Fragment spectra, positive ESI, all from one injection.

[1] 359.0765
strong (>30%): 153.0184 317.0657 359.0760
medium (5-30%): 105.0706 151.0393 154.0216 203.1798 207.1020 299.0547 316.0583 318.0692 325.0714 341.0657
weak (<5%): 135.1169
Tentative composition C18H15O8+. Elutes at 351 s.
Annotated peaks: 105.0706 = C8H9+; 151.0393 = C8H7O3+; 153.0184 = C7H5O4+; 316.0583 = C16H12O7+•; 317.0657 = C16H13O7+ (loss of C2H2O); 341.0657 = C18H13O7+ (loss of H2O); 359.0760 = C18H15O8+ precursor

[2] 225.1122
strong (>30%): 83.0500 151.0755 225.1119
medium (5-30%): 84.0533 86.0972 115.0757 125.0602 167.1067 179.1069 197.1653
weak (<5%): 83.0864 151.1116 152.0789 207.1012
Formula C12H16O4 ([M+H]+), rings plus double bonds: 5. No structure assigned. Elutes at 352 s.
Annotated peaks: 83.0500 = C5H7O+; 83.0864 = C6H11+; 115.0757 = C6H11O2+; 125.0602 = C7H9O2+; 151.0755 = C9H11O2+ (loss of C3H6O2); 151.1116 = C10H15O+ (loss of C2H2O3); 167.1067 = C10H15O2+ (loss of C2H2O2); 179.1069 = C11H15O2+ (loss of CH2O2); 225.1119 = C12H17O4+ precursor

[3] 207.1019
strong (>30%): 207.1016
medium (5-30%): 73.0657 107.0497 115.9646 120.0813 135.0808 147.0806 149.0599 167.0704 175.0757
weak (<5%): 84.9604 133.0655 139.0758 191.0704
The ion is best explained as C12H15O3+. Elutes at 347 s.
Annotated peaks: 73.0657 = C4H9O+; 107.0497 = C7H7O+; 133.0655 = C9H9O+ (loss of C3H6O2); 135.0808 = C9H11O+ (loss of C3H4O2); 139.0758 = C8H11O2+ (loss of C4H4O); 147.0806 = C10H11O+ (loss of C2H4O2); 149.0599 = C9H9O2+ (loss of C3H6O); 167.0704 = C9H11O3+ (loss of C3H4); 175.0757 = C11H11O2+ (loss of CH4O); 191.0704 = C11H11O3+ (loss of CH4); 207.1016 = C12H15O3+ precursor

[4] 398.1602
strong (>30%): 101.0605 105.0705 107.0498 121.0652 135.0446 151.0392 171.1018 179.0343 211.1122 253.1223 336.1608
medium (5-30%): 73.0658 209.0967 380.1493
Tentative composition C22H24NO6+. Elutes at 349 s.
Annotated peaks: 73.0658 = C4H9O+; 101.0605 = C5H9O2+; 105.0705 = C8H9+; 107.0498 = C7H7O+; 121.0652 = C8H9O+; 135.0446 = C8H7O2+; 151.0392 = C8H7O3+; 171.1018 = C9H15O3+; 179.0343 = C9H7O4+; 209.0967 = C15H13O+; 211.1122 = C15H15O+; 253.1223 = C17H17O2+; 336.1608 = C21H22NO3+ (loss of CH2O3); 380.1493 = C22H22NO5+ (loss of H2O)

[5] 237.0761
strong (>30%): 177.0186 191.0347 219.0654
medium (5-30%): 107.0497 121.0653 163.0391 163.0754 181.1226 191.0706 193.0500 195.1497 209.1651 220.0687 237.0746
Ion formula C12H13O5+; adduct and structure open. Elutes at 347 s.
Annotated peaks: 107.0497 = C7H7O+; 121.0653 = C8H9O+; 163.0391 = C9H7O3+ (loss of C3H6O2); 163.0754 = C10H11O2+ (loss of C2H2O3); 177.0186 = C9H5O4+ (loss of C3H8O); 191.0347 = C10H7O4+ (loss of C2H6O); 191.0706 = C11H11O3+ (loss of CH2O2); 193.0500 = C10H9O4+ (loss of C2H4O); 219.0654 = C12H11O4+ (loss of H2O); 237.0746 = C12H13O5+ precursor

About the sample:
Source: Fusarium fujikuroi
MS platform: Q Exactive
Treatment: conditioned medium of R. solanacearum ΔrmyA mutant (no ralsolamycin)
Medium: low-nitrogen ICI medium (6 mM NH4NO3)
Material: culture extract
Dataset: Fusarium
Keywords: Co-Culture 10% ICI 100% ICI
